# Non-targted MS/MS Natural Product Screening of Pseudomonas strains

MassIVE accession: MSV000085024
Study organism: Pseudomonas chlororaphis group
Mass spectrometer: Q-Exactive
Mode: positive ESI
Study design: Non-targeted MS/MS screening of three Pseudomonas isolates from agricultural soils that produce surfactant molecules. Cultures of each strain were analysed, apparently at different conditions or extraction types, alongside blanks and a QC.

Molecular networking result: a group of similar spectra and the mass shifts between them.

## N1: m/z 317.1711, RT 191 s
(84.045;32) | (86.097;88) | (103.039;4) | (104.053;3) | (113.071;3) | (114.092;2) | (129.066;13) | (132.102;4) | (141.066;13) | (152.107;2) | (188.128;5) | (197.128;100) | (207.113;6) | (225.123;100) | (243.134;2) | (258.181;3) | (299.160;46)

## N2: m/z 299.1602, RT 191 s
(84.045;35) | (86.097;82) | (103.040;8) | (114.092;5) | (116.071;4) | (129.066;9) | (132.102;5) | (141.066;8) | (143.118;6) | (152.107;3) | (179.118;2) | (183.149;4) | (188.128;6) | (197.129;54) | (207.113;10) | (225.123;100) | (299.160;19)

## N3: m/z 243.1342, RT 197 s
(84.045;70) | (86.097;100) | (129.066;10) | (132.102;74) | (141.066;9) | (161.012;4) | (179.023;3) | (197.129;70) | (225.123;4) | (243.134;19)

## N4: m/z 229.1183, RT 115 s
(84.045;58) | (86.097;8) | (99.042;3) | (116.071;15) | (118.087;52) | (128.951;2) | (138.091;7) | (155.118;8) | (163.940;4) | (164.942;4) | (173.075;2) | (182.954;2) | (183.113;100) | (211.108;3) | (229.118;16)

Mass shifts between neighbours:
N3 vs N4: delta m/z 14.016, +CH2
N2 vs N3: delta m/z 56.026, +C3H4O
N1 vs N3: delta m/z 74.037, +C3H6O2

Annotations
N4: [M+H]+ of C10H16N2O4. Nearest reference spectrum Pyroglutamylvaline, CC(C)C(NC(=O)C1CCC(=O)N1)C(=O)O; the fit is partial, so an isomer is as likely.
N3: Ion formula C11H19N2O4+; adduct and structure open. Class: Carboxylic acids and derivatives.
N2: Ion formula C14H23N2O5+; adduct and structure open. Co-elutes with N1, which gives this ion as a fragment: possibly formed in the source.
N1: Likely formula C14H24N2O6 ([M+H]+, ion C14H25N2O6+). Class: Carboxylic acids and derivatives.
